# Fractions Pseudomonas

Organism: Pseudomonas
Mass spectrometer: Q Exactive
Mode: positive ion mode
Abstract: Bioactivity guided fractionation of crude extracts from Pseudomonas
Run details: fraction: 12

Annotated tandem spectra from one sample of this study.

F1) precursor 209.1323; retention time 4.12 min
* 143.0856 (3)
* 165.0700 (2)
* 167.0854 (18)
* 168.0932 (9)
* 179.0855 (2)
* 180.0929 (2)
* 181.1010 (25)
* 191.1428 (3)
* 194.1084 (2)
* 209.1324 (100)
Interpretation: The ion is C16H17+. (p = 0.99).
Peaks: 143.0856 C11H11+ (C5H6 lost) | 165.0700 C13H9+ (C3H8 lost) | 167.0854 C13H11+ (C3H6 lost) | 168.0932 C13H12+• | 179.0855 C14H11+ (C2H6 lost) | 181.1010 C14H13+ (C2H4 lost) | 209.1324 C16H17+ precursor

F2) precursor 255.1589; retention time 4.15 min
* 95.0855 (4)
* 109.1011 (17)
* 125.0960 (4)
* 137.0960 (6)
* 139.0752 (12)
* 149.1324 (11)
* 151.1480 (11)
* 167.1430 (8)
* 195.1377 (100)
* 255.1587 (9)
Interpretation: The ion is C14H23O4+. (p = 0.99).
Peaks: 95.0855 C7H11+ (C7H12O4 lost) | 109.1011 C8H13+ (C6H10O4 lost) | 125.0960 C8H13O+ (C6H10O3 lost) | 137.0960 C9H13O+ (C5H10O3 lost) | 139.0752 C8H11O2+ (C6H12O2 lost) | 149.1324 C11H17+ (C3H6O4 lost) | 151.1480 C11H19+ (C3H4O4 lost) | 167.1430 C11H19O+ (C3H4O3 lost) | 195.1377 C12H19O2+ (C2H4O2 lost) | 255.1587 C14H23O4+ precursor

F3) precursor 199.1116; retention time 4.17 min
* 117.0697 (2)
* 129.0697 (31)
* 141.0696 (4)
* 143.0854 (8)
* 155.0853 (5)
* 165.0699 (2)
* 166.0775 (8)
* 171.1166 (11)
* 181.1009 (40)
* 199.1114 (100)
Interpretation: The ion is C14H15O+. (p = 1.00).
Peaks: 117.0697 C9H9+ (C5H6O lost) | 129.0697 C10H9+ (C4H6O lost) | 141.0696 C11H9+ (C3H6O lost) | 143.0854 C11H11+ (C3H4O lost) | 155.0853 C12H11+ (C2H4O lost) | 165.0699 C13H9+ (CH6O lost) | 166.0775 C13H10+• | 171.1166 C13H15+ (CO lost) | 181.1009 C14H13+ (H2O lost) | 199.1114 C14H15O+ precursor

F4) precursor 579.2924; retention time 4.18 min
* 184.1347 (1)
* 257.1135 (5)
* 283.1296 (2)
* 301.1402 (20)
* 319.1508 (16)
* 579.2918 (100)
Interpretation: The ion is C32H44NaO8+. (p = 0.98).
Peaks: 257.1135 C14H18NaO3+ | 283.1296 C16H20NaO3+ | 301.1402 C16H22NaO4+ | 319.1508 C16H24NaO5+ | 579.2918 C32H44NaO8+ precursor

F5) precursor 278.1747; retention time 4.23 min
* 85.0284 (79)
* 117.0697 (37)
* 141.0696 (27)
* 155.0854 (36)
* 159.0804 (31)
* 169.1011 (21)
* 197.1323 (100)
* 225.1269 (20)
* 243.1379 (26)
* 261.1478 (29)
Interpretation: C16H24NO3+; most likely C16H20O3 as [M+NH4]+. No structure assigned. (p = 0.96).
Peaks: 85.0284 C4H5O2+ (C12H19NO lost) | 117.0697 C9H9+ (C7H15NO3 lost) | 141.0696 C11H9+ (C5H15NO3 lost) | 159.0804 C11H11O+ (C5H13NO2 lost) | 169.1011 C13H13+ (C3H11NO3 lost) | 197.1323 C15H17+ (CH7NO3 lost) | 225.1269 C16H17O+ (2 H2O + NH3 lost) | 243.1379 C16H19O2+ (H2O + NH3 lost) | 261.1478 C16H21O3+ (NH3 lost)

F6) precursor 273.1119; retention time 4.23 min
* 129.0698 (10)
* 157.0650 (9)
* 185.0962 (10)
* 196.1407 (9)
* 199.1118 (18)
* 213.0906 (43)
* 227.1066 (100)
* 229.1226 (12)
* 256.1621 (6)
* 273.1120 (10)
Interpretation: The ion is C16H17O4+. (p = 1.00).
Peaks: 129.0698 C10H9+ (C6H8O4 lost) | 157.0650 C11H9O+ (C5H8O3 lost) | 185.0962 C13H13O+ (C3H4O3 lost) | 199.1118 C14H15O+ (C2H2O3 lost) | 213.0906 C14H13O2+ (C2H4O2 lost) | 227.1066 C15H15O2+ (CH2O2 lost) | 229.1226 C15H17O2+ (CO2 lost) | 273.1120 C16H17O4+ precursor

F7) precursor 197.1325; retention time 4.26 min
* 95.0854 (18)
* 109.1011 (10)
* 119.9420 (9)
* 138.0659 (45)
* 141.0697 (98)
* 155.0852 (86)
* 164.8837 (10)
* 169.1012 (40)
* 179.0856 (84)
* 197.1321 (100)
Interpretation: The ion is C15H17+. May be an in-source fragment. (p = 0.90).
Peaks: 95.0854 C7H11+ (C8H6 lost) | 109.1011 C8H13+ (C7H4 lost) | 141.0697 C11H9+ (C4H8 lost) | 155.0852 C12H11+ (C3H6 lost) | 169.1012 C13H13+ (C2H4 lost) | 197.1321 C15H17+ precursor

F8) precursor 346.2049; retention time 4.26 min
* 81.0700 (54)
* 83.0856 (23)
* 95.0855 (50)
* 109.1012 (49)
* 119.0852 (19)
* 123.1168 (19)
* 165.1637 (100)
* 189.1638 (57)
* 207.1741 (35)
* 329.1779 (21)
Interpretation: The ion is C17H32NO4S+. (p = 0.97).
Peaks: 81.0700 C6H9+ | 83.0856 C6H11+ | 95.0855 C7H11+ | 109.1012 C8H13+ | 119.0852 C9H11+ | 123.1168 C9H15+ | 165.1637 C12H21+ (C5H11NO4S lost) | 189.1638 C14H21+ (C3H11NO4S lost) | 207.1741 C14H23O+ (C3H9NO3S lost) | 329.1779 C17H29O4S+ (NH3 lost)

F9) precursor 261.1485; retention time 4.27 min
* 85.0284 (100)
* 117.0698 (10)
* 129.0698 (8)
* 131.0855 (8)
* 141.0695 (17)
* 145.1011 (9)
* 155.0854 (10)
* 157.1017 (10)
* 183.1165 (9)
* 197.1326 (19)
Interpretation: The ion is C16H21O3+. (p = 1.00).
Peaks: 85.0284 C4H5O2+ (C12H16O lost) | 117.0698 C9H9+ (C7H12O3 lost) | 129.0698 C10H9+ (C6H12O3 lost) | 131.0855 C10H11+ (C6H10O3 lost) | 141.0695 C11H9+ (C5H12O3 lost) | 145.1011 C11H13+ (C5H8O3 lost) | 155.0854 C12H11+ (C4H10O3 lost) | 157.1017 C12H13+ (C4H8O3 lost) | 183.1165 C14H15+ (C2H6O3 lost) | 197.1326 C15H17+ (CH2O2 + H2O lost)

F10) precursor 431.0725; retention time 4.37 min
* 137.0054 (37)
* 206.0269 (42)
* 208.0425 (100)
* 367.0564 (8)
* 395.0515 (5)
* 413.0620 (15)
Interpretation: C20H19N2O5S2+; most likely C20H18N2O5S2 as [M+H]+. No structure assigned. (p = 0.91).
Peaks: 137.0054 C7H5OS+ | 206.0269 C10H8NO2S+ | 208.0425 C10H10NO2S+ | 367.0564 C19H15N2O2S2+ (CH2O2 + H2O lost) | 395.0515 C20H15N2O3S2+ (2 H2O lost) | 413.0620 C20H17N2O4S2+ (H2O lost)

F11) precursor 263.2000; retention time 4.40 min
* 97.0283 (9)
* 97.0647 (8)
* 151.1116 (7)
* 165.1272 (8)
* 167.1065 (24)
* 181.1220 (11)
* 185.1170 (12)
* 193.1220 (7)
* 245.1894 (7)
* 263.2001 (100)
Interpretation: The ion is C17H27O2+. (p = 0.99).
Peaks: 97.0283 C5H5O2+ (C12H22 lost) | 97.0647 C6H9O+ (C11H18O lost) | 151.1116 C10H15O+ (C7H12O lost) | 165.1272 C11H17O+ (C6H10O lost) | 167.1065 C10H15O2+ (C7H12 lost) | 181.1220 C11H17O2+ (C6H10 lost) | 193.1220 C12H17O2+ (C5H10 lost) | 245.1894 C17H25O+ (H2O lost) | 263.2001 C17H27O2+ precursor

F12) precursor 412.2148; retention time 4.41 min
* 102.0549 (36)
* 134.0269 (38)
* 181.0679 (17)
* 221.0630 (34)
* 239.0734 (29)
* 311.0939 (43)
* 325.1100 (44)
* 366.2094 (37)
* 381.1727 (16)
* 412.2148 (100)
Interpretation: C21H34NO5S+; most likely C21H33NO5S as [M+H]+. No structure assigned. Likely class: Carboxylic acids and derivatives. (p = 0.95).
Peaks: 102.0549 C4H8NO2+ | 134.0269 C4H8NO2S+ | 181.0679 C10H13OS+ | 221.0630 C12H13O2S+ (C9H21NO3 lost) | 239.0734 C12H15O3S+ (C9H19NO2 lost) | 311.0939 C15H19O5S+ (C6H15N lost) | 325.1100 C16H21O5S+ (C5H13N lost) | 366.2094 C20H32NO3S+ (CH2O2 lost) | 381.1727 C20H29O5S+ (CH5N lost) | 412.2148 C21H34NO5S+ precursor

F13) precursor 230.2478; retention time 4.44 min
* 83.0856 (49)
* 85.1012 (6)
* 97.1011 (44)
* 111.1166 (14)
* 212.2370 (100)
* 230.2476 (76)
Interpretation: C14H32NO+; most likely C14H31NO as [M+H]+. No structure assigned. (p = 0.98).
Peaks: 83.0856 C6H11+ (C8H21NO lost) | 85.1012 C6H13+ (C8H19NO lost) | 97.1011 C7H13+ (C7H19NO lost) | 111.1166 C8H15+ (C6H17NO lost) | 212.2370 C14H30N+ (H2O lost) | 230.2476 C14H32NO+ precursor

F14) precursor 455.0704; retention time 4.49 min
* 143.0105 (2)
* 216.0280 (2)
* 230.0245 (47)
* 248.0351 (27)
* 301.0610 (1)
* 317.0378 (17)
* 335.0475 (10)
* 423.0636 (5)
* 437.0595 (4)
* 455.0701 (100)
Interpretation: The ion is C20H20N2NaO5S2+. Another ion of the same compound would help confirm this. (p = 0.96).
Peaks: 143.0105 C7H4NaO2+ | 437.0595 C20H18N2NaO4S2+ (H2O lost) | 455.0701 C20H20N2NaO5S2+ precursor

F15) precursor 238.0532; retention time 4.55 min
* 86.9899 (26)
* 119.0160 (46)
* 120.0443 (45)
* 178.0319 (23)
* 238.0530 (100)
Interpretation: C11H12NO3S+; most likely C11H11NO3S as [M+H]+. No structure assigned. Likely class: Carboxylic acids and derivatives. (p = 1.00).
Ranked candidates for C11H11NO3S [M+H]+: 0.46 COC(=O)C1CSC(c2ccccc2O)=N1 | 0.54 something else
Peaks: 86.9899 C3H3OS+ (C8H9NO2 lost) | 119.0160 C4H7O2S+ (C7H5NO lost) | 120.0443 C7H6NO+ (C4H6O2S lost) | 178.0319 C9H8NOS+ (C2H4O2 lost) | 238.0530 C11H12NO3S+ precursor

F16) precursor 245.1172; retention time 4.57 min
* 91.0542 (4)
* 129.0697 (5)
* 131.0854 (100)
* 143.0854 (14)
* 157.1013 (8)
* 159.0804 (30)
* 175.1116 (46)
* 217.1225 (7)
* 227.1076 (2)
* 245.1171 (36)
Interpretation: The ion is C15H17O3+. (p = 0.99).
Peaks: 91.0542 C7H7+ (C8H10O3 lost) | 129.0697 C10H9+ (C5H8O3 lost) | 131.0854 C10H11+ (C5H6O3 lost) | 143.0854 C11H11+ (C4H6O3 lost) | 157.1013 C12H13+ (C3H4O3 lost) | 159.0804 C11H11O+ (C4H6O2 lost) | 175.1116 C12H15O+ (C3H2O2 lost) | 217.1225 C14H17O2+ (CO lost) | 245.1171 C15H17O3+ precursor

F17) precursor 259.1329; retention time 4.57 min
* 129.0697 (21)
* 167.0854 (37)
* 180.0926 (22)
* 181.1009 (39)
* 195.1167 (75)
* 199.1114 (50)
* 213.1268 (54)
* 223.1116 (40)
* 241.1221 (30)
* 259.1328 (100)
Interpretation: The ion is C16H19O3+. (p = 0.99).
Peaks: 129.0697 C10H9+ (C6H10O3 lost) | 167.0854 C13H11+ (C3H8O3 lost) | 180.0926 C14H12+• | 181.1009 C14H13+ (C2H6O3 lost) | 195.1167 C15H15+ (CH2O2 + H2O lost) | 199.1114 C14H15O+ (C2H4O2 lost) | 213.1268 C15H17O+ (CH2O2 lost) | 223.1116 C16H15O+ (2 H2O lost) | 241.1221 C16H17O2+ (H2O lost) | 259.1328 C16H19O3+ precursor

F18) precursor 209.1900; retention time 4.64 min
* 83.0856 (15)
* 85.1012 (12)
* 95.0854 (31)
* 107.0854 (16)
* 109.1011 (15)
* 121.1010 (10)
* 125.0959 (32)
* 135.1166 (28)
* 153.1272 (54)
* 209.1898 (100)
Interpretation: The ion is C14H25O+. (p = 1.00).
Peaks: 83.0856 C6H11+ (C8H14O lost) | 85.1012 C6H13+ (C8H12O lost) | 95.0854 C7H11+ (C7H14O lost) | 107.0854 C8H11+ (C6H14O lost) | 109.1011 C8H13+ (C6H12O lost) | 121.1010 C9H13+ (C5H12O lost) | 125.0959 C8H13O+ (C6H12 lost) | 135.1166 C10H15+ (C4H10O lost) | 153.1272 C10H17O+ (C4H8 lost) | 209.1898 C14H25O+ precursor

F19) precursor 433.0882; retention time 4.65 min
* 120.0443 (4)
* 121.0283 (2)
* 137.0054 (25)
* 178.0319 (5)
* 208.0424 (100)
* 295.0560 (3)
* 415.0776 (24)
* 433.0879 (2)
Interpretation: C20H21N2O5S2+; most likely C20H20N2O5S2 as [M+H]+. No structure assigned. Likely class: Phenols. (p = 0.98).
Peaks: 137.0054 C7H5OS+ | 178.0319 C9H8NOS+ | 208.0424 C10H10NO2S+ | 415.0776 C20H19N2O4S2+ (H2O lost) | 433.0879 C20H21N2O5S2+ precursor

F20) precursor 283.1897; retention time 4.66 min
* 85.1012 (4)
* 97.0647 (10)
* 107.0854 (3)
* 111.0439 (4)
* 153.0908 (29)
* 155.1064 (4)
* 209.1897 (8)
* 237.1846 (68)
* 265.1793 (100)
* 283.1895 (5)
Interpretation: C16H27O4+; most likely C16H26O4 as [M+H]+. No structure assigned. (p = 1.00).
Peaks: 85.1012 C6H13+ (C10H14O4 lost) | 97.0647 C6H9O+ (C10H18O3 lost) | 153.0908 C9H13O2+ (C7H14O2 lost) | 209.1897 C14H25O+ (C2H2O3 lost) | 237.1846 C15H25O2+ (CH2O2 lost) | 265.1793 C16H25O3+ (H2O lost) | 283.1895 C16H27O4+ precursor

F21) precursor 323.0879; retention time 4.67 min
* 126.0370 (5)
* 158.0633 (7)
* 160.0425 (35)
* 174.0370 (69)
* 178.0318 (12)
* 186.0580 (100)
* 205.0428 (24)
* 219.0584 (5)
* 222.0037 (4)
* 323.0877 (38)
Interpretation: C15H19N2O2S2+; most likely C15H18N2O2S2 as [M+H]+. No structure assigned. (p = 0.91).
Ranked candidates for C15H18N2O2S2 [M+H]+: 0.12 COC(=O)C1CSC(C2CSC(c3ccccc3)=N2)N1C (in silico) | 0.04 CN1C(C2CSC(c3ccccc3)=N2)SCC1(C)C(=O)O (in silico) | 0.84 something else
Peaks: 126.0370 C6H8NS+ (C9H11NO2S lost) | 158.0633 C7H12NOS+ (C8H7NOS lost) | 160.0425 C6H10NO2S+ (C9H9NS lost) | 174.0370 C10H8NS+ (C5H11NO2S lost) | 178.0318 C9H8NOS+ (C6H11NOS lost) | 186.0580 C8H12NO2S+ (C7H7NS lost) | 205.0428 C10H9N2OS+ (C5H10OS lost) | 219.0584 C11H11N2OS+ (C4H8OS lost) | 323.0877 C15H19N2O2S2+ precursor

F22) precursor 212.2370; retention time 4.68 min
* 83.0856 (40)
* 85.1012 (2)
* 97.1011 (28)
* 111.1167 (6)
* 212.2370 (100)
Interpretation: The ion is C14H30N+. (p = 1.00).
Peaks: 83.0856 C6H11+ (C8H19N lost) | 85.1012 C6H13+ (C8H17N lost) | 97.1011 C7H13+ (C7H17N lost) | 111.1167 C8H15+ (C6H15N lost) | 212.2370 C14H30N+ precursor

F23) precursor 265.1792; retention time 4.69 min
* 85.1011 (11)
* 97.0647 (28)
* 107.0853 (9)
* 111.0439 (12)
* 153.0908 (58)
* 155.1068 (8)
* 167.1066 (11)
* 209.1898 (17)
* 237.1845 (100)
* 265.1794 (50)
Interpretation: The ion is C16H25O3+. (p = 0.96) May be an in-source fragment of F20.
Peaks: 85.1011 C6H13+ (C10H12O3 lost) | 97.0647 C6H9O+ (C10H16O2 lost) | 107.0853 C8H11+ (C8H14O3 lost) | 111.0439 C6H7O2+ (C10H18O lost) | 153.0908 C9H13O2+ (C7H12O lost) | 155.1068 C9H15O2+ (C7H10O lost) | 167.1066 C10H15O2+ (C6H10O lost) | 209.1898 C14H25O+ (C2O2 lost) | 237.1845 C15H25O2+ (CO lost) | 265.1794 C16H25O3+ precursor

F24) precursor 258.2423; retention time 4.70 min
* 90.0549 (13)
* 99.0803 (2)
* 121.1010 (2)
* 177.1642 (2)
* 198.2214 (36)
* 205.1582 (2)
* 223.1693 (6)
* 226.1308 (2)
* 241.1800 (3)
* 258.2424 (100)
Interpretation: C15H32NO2+; most likely C15H31NO2 as [M+H]+. No structure assigned. Likely class: Carboxylic acids and derivatives. (p = 0.96).
Ranked candidates for C15H31NO2 [M+H]+: 0.23 3-(dodecylamino)propanoic acid, CCCCCCCCCCCCNCCC(=O)O | 0.77 something else
Peaks: 90.0549 C3H8NO2+ (C12H24 lost) | 99.0803 C6H11O+ (C9H21NO lost) | 121.1010 C9H13+ (C6H19NO2 lost) | 177.1642 C13H21+ (C2H11NO2 lost) | 198.2214 C13H28N+ (C2H4O2 lost) | 258.2424 C15H32NO2+ precursor

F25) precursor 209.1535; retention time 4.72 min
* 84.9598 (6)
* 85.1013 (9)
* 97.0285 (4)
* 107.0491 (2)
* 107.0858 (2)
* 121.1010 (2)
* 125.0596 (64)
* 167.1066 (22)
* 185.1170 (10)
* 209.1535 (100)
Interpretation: C13H21O2+; most likely C13H20O2 as [M+H]+. No structure assigned. (p = 0.93).
Ranked candidates for C13H20O2 [M+H]+: 0.13 2-Hexyl-5-methylresorcinol, CCCCCCc1c(O)cc(C)cc1O | 0.06 3-hexyl-5-methoxyphenol, CCCCCCc1cc(O)cc(OC)c1 | 0.81 something else
Peaks: 85.1013 C6H13+ (C7H8O2 lost) | 97.0285 C5H5O2+ (C8H16 lost) | 125.0596 C7H9O2+ (C6H12 lost) | 167.1066 C10H15O2+ (C3H6 lost) | 209.1535 C13H21O2+ precursor

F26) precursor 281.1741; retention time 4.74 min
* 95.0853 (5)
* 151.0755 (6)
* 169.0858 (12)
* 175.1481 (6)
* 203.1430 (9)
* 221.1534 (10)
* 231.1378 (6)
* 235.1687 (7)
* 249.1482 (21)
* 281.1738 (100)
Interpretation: The ion is C16H25O4+. (p = 0.99).
Peaks: 95.0853 C7H11+ (C9H14O4 lost) | 151.0755 C9H11O2+ (C7H14O2 lost) | 169.0858 C9H13O3+ (C7H12O lost) | 175.1481 C13H19+ (C3H6O4 lost) | 203.1430 C14H19O+ (C2H6O3 lost) | 221.1534 C14H21O2+ (C2H4O2 lost) | 231.1378 C15H19O2+ (CH6O2 lost) | 235.1687 C15H23O2+ (CH2O2 lost) | 249.1482 C15H21O3+ (CH4O lost) | 281.1738 C16H25O4+ precursor

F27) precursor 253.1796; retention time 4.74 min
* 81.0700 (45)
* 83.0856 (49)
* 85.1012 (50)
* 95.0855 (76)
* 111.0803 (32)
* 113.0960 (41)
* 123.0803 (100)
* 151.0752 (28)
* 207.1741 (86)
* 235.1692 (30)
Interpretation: The ion is C15H25O3+. (p = 0.99).
Peaks: 81.0700 C6H9+ (C9H16O3 lost) | 83.0856 C6H11+ (C9H14O3 lost) | 85.1012 C6H13+ (C9H12O3 lost) | 95.0855 C7H11+ (C8H14O3 lost) | 111.0803 C7H11O+ (C8H14O2 lost) | 113.0960 C7H13O+ (C8H12O2 lost) | 123.0803 C8H11O+ (C7H14O2 lost) | 151.0752 C9H11O2+ (C6H14O lost) | 207.1741 C14H23O+ (CH2O2 lost) | 235.1692 C15H23O2+ (H2O lost)

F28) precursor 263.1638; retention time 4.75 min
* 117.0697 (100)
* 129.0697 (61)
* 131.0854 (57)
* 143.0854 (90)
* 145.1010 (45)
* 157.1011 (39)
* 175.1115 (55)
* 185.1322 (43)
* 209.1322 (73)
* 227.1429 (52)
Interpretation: The ion is C16H23O3+. (p = 1.00).
Peaks: 117.0697 C9H9+ (C7H14O3 lost) | 129.0697 C10H9+ (C6H14O3 lost) | 131.0854 C10H11+ (C6H12O3 lost) | 143.0854 C11H11+ (C5H12O3 lost) | 145.1010 C11H13+ (C5H10O3 lost) | 157.1011 C12H13+ (C4H10O3 lost) | 175.1115 C12H15O+ (C4H8O2 lost) | 185.1322 C14H17+ (C2H6O3 lost) | 209.1322 C16H17+ (3 H2O lost) | 227.1429 C16H19O+ (2 H2O lost)

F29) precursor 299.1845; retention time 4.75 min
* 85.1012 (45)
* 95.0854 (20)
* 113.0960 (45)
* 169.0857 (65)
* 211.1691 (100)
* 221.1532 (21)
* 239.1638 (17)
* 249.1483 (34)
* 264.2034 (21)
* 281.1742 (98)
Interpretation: The ion is C16H27O5+. (p = 0.95).
Peaks: 85.1012 C6H13+ | 95.0854 C7H11+ | 113.0960 C7H13O+ (C9H14O4 lost) | 169.0857 C9H13O3+ (C7H14O2 lost) | 211.1691 C13H23O2+ (C3H4O3 lost) | 221.1532 C14H21O2+ (C2H6O3 lost) | 239.1638 C14H23O3+ (C2H4O2 lost) | 249.1483 C15H21O3+ (CH6O2 lost) | 281.1742 C16H25O4+ (H2O lost)

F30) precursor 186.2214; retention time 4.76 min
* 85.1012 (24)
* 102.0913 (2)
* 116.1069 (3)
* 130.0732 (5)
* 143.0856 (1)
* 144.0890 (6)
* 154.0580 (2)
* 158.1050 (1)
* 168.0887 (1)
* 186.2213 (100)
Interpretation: The ion is C12H28N+. (p = 1.00).
Peaks: 85.1012 C6H13+ (C6H15N lost) | 186.2213 C12H28N+ precursor

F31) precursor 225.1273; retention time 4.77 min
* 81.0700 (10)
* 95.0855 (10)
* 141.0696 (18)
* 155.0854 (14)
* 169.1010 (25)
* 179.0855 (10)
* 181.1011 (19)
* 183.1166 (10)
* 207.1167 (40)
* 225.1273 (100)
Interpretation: The ion is C16H17O+. (p = 1.00).
Peaks: 81.0700 C6H9+ (C10H8O lost) | 95.0855 C7H11+ (C9H6O lost) | 141.0696 C11H9+ (C5H8O lost) | 155.0854 C12H11+ (C4H6O lost) | 169.1010 C13H13+ (C3H4O lost) | 179.0855 C14H11+ (C2H6O lost) | 181.1011 C14H13+ (C2H4O lost) | 183.1166 C14H15+ (C2H2O lost) | 207.1167 C16H15+ (H2O lost) | 225.1273 C16H17O+ precursor

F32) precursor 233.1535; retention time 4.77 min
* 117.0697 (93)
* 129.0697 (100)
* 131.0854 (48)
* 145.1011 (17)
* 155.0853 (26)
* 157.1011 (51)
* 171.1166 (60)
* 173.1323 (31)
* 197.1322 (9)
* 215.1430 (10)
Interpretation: The ion is C15H21O2+. (p = 1.00).
Peaks: 117.0697 C9H9+ (C6H12O2 lost) | 129.0697 C10H9+ (C5H12O2 lost) | 131.0854 C10H11+ (C5H10O2 lost) | 145.1011 C11H13+ (C4H8O2 lost) | 155.0853 C12H11+ (C3H10O2 lost) | 157.1011 C12H13+ (C3H8O2 lost) | 171.1166 C13H15+ (C2H6O2 lost) | 173.1323 C13H17+ (C2H4O2 lost) | 197.1322 C15H17+ (2 H2O lost) | 215.1430 C15H19O+ (H2O lost)

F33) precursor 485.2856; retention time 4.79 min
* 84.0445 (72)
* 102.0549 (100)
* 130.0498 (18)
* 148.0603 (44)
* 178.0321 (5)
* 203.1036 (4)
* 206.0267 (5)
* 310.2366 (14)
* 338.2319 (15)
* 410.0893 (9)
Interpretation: C24H41N2O8+; most likely C24H40N2O8 as [M+H]+. No structure assigned. Likely class: Carboxylic acids and derivatives. (p = 0.98).
Ranked candidates for C24H40N2O8 [M+H]+: 0.10 CCCCC=CCCCCCCCC(=O)NC(CCC(=O)O)C(=O)NC(CCC(=O)O)C(=O)O (in silico) | 0.03 CCCCCC=CCCCCCCCC(=O)NC(CC(=O)O)C(=O)NC(CCC(=O)O)C(=O)O (in silico) | 0.87 something else
Peaks: 84.0445 C4H6NO+ | 102.0549 C4H8NO2+ | 130.0498 C5H8NO3+ | 148.0603 C5H10NO4+ | 310.2366 C18H32NO3+ (C6H9NO5 lost) | 338.2319 C19H32NO4+ (C5H9NO4 lost)

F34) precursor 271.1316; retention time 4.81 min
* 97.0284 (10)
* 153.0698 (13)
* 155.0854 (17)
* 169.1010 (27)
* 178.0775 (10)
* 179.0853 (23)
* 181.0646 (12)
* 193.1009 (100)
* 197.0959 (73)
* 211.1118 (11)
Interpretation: The ion is C17H19O3+. (p = 1.00).
Peaks: 97.0284 C5H5O2+ (C12H14O lost) | 153.0698 C12H9+ (C5H10O3 lost) | 155.0854 C12H11+ (C5H8O3 lost) | 169.1010 C13H13+ (C4H6O3 lost) | 178.0775 C14H10+• | 179.0853 C14H11+ (C3H8O3 lost) | 181.0646 C13H9O+ (C4H10O2 lost) | 193.1009 C15H13+ (C2H6O3 lost) | 197.0959 C14H13O+ (C3H6O2 lost) | 211.1118 C15H15O+ (C2H4O2 lost)

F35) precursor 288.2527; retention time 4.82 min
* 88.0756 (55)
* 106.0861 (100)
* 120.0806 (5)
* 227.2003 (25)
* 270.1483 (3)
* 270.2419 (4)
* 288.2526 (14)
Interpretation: [M+H]+ of C16H33NO3: Lauryl diethanolamide, CCCCCCCCCCCC(=O)N(CCO)CCO, or an isomer much like it. Likely class: Fatty Acyls. (p = 0.99).
Ranked candidates for C16H33NO3 [M+H]+: 0.16 Lauryl diethanolamide, CCCCCCCCCCCC(=O)N(CCO)CCO | 0.84 something else
Peaks: 88.0756 C4H10NO+ | 106.0861 C4H12NO2+ (C12H22O lost) | 120.0806 C8H10N+ (C8H24O3 lost) | 227.2003 C14H27O2+ (C2H7NO lost) | 288.2526 C16H34NO3+ precursor

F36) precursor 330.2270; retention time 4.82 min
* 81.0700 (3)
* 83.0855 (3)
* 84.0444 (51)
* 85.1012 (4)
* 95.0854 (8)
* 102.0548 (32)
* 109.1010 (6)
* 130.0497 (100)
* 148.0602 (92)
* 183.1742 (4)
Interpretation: Neutral formula C17H31NO5 ([M+H]+); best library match glutamate dodecanoic acid, SMILES CCCCCCCCCCCC(=O)NC(CCC(=O)O)C(=O)O. The spectrum does not place double bonds or branches.
Peaks: 81.0700 C6H9+ | 83.0855 C6H11+ | 84.0444 C4H6NO+ | 85.1012 C6H13+ | 95.0854 C7H11+ | 102.0548 C4H8NO2+ | 109.1010 C8H13+ | 130.0497 C5H8NO3+ | 148.0602 C5H10NO4+ (C12H22O lost) | 183.1742 C12H23O+ (C5H9NO4 lost)

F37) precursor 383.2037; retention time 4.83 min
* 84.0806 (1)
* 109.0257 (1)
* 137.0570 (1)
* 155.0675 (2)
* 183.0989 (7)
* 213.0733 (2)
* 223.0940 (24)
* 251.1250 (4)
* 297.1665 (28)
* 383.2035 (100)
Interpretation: C18H32NaO7+; most likely C18H32O7 as [M+Na]+. No structure assigned. (p = 0.95).
Peaks: 155.0675 C6H12NaO3+ | 183.0989 C8H16NaO3+ | 213.0733 C8H14NaO5+ (C10H18O2 lost) | 223.0940 C10H16NaO4+ (C8H16O3 lost) | 251.1250 C12H20NaO4+ (C6H12O3 lost) | 297.1665 C14H26NaO5+ (C4H6O2 lost) | 383.2035 C18H32NaO7+ precursor

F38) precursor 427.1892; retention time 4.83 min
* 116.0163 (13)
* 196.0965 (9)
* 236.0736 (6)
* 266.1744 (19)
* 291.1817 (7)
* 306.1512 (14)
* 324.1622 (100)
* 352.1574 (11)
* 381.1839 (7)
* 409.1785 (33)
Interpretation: C20H31N2O6S+; most likely C20H30N2O6S as [M+H]+. No structure assigned. Likely class: Carboxylic acids and derivatives. (p = 0.96).
Peaks: 116.0163 C4H6NOS+ | 196.0965 C10H14NO3+ | 236.0736 C12H14NO2S+ (C8H17NO4 lost) | 266.1744 C15H24NO3+ (C5H7NO3S lost) | 306.1512 C17H24NO2S+ (C3H7NO4 lost) | 324.1622 C17H26NO3S+ (C3H5NO3 lost) | 352.1574 C18H26NO4S+ (C2H5NO2 lost) | 381.1839 C19H29N2O4S+ (CH2O2 lost) | 409.1785 C20H29N2O5S+ (H2O lost)
